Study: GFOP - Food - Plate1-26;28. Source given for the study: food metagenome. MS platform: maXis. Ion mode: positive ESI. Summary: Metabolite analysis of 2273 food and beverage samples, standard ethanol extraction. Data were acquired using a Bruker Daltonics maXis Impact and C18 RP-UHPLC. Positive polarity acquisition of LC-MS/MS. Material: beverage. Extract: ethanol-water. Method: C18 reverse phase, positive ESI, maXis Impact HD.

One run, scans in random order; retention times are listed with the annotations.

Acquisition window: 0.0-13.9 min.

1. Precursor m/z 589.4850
133.1026 158
135.1169 153 C10H15+
147.1178 155 C11H15+
261.2216 150 C18H29O+
309.2458 430
337.2756 478 C21H37O3+
497.4394 174
571.4750 495 C37H63O4+
572.4788 183
589.4850 999 C37H65O5+ precursor
Ion C37H65O5+, likely [M+H]+ of C37H64O5; structure open. Likely class: Glycerolipids. Eluted at 590 s.

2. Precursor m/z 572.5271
252.2694 110 C17H34N+
264.2696 450 C18H34N+
265.2549 191
282.2802 999 C18H36NO+
283.2822 225
300.2909 471 C18H38NO2+
536.5035 196 C34H66NO3+
537.5084 84
554.5168 599 C34H68NO4+
555.5199 223
Ion C34H70NO5+, likely [M+H]+ of C34H69NO5; structure open. Eluted at 639 s.

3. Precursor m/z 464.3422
93.0714 173
105.0709 501 C8H9+
119.0863 538 C9H11+
133.1017 189 C10H13+
145.1006 139 C11H13+
148.9982 188
161.1333 999 C12H17+
162.1384 156
201.1649 104 C15H21+
313.2800 149
Composition C27H46NO5+; not identified further. Eluted at 466 s.

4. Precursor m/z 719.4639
109.0992 73
120.9656 290
263.2378 113 C18H31O+
439.2255 104 C23H36O6P+
599.5059 734
600.5131 373
601.5139 82
621.4859 999 C39H66NaO4+
622.4908 342
719.4675 555 C39H69NaO8P+ precursor
Ion C39H69NaO8P+, likely [M+Na]+ of C39H69O8P; structure open. Likely class: Glycerophospholipids. Eluted at 733 s.

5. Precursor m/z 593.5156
95.0858 66 C7H11+
109.1014 71 C8H13+
245.2267 79 C18H29+
263.2376 126 C18H31O+
313.2741 999 C19H37O3+
314.2780 204
337.2744 771 C21H37O3+
338.2769 140
575.5045 233 C37H67O4+
576.5082 100
Ion C37H69O5+, likely [M+H]+ of C37H68O5; structure open. Likely class: Glycerolipids. Eluted at 637 s.

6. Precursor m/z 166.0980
83.0607 286 C4H7N2+
106.0663 70
107.0610 131 C6H7N2+
123.0880 163
124.0862 999 C6H10N3+
125.0814 185
148.0867 283 C8H10N3+
149.0927 95
164.1154 75
166.1008 76
Ion C8H12N3O+, likely [M+H]+ of C8H11N3O; structure open. Eluted at 789 s.

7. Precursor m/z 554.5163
205.1589 224 C14H21O+
256.2646 324 C16H34NO+
262.2542 610 C18H32N+
280.2643 704 C18H34NO+
298.2755 708 C18H36NO2+
316.2861 328 C18H38NO3+
518.4945 197 C34H64NO2+
536.5058 999 C34H66NO3+
537.5092 441
554.5171 174 C34H68NO4+ precursor
Composition C34H68NO4+; not identified further. Eluted at 639 s.

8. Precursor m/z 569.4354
109.1015 999 C8H13+
119.0850 270 C9H11+
121.1015 210 C9H13+
133.1018 264 C10H13+
145.1013 429 C11H13+
157.1014 284 C12H13+
159.1178 221 C12H15+
171.1176 238 C13H15+
197.1324 226 C15H17+
221.1532 241 C14H21O2+
Ion C40H57O2+, likely [M+H]+ of C40H56O2; structure open. Likely class: Prenol lipids. Eluted at 647 s.
Chance of each structure for C40H56O2 [M+H]+: 0.30 Zeaxanthin, CC(C=CC=C(C)C=CC1=C(C)CC(O)CC1(C)C)=CC=CC=C(C)C=CC=C(C)C=CC1=C(C)CC(O)CC1(C)C; 0.05 CC(C=CC=C(C)C=CC1=C(C)CCCC1(C)C)=CC=CC=C(C)C=CC=C(C)C1=CC2C(C)(C)CC(O)CC2(C)O1; 0.04 Cryptocapsin, CC(C=CC=C(C)C=CC(=O)C1(C)CC(O)CC1(C)C)=CC=CC=C(C)C=CC=C(C)C=CC1=C(C)CCCC1(C)C; 0.61 other

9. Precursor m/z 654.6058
262.2530 492 C18H32N+
263.2393 153
280.2641 713 C18H34NO+
281.2690 143
298.2752 437 C18H36NO2+
618.5853 173 C40H76NO3+
619.5848 148
636.5952 999 C40H78NO4+
637.5971 542
654.6042 215 C40H80NO5+ precursor
Ion C40H80NO5+, likely [M+H]+ of C40H79NO5; structure open. Likely class: Sphingolipids. Eluted at 736 s.

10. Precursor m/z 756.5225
184.0747 999 C12H10NO+
279.2347 101
306.2811 82 C20H36NO+
337.2743 123 C21H37O3+
515.4138 101
597.4930 352
598.4943 147
615.5048 656
616.5057 324
617.5087 79
Composition C41H75NO9P+; not identified further. Likely class: Glycerophospholipids. Eluted at 574 s.

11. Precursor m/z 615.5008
95.0857 93 C7H11+
109.1013 99 C8H13+
135.1163 103 C10H15+
149.1328 101 C11H17+
261.2227 201 C18H29O+
335.2585 318 C21H35O3+
337.2745 456 C21H37O3+
597.4906 225 C39H65O4+
598.4949 106
615.4999 999 C39H67O5+ precursor
Composition C39H67O5+; not identified further. Likely class: Glycerolipids. Eluted at 594 s.

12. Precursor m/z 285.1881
115.0555 553
117.0707 500 C9H9+
131.0498 534 C9H7O+
144.0579 621 C10H8O+•
145.0658 999 C10H9O+
155.0626 582
157.0666 497
158.0741 634
159.0817 404
285.1884 485
Composition C19H25O2+; not identified further. Eluted at 468 s.

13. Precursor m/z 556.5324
256.2656 167
264.2695 561 C18H34N+
282.2803 748 C18H36NO+
300.2914 671 C18H38NO2+
301.2946 171
318.3027 338
520.5104 182 C34H66NO2+
538.5211 999 C34H68NO3+
539.5264 358
556.5322 155 C34H70NO4+ precursor
Composition C34H70NO4+; not identified further. Likely class: Sphingolipids. Eluted at 658 s.
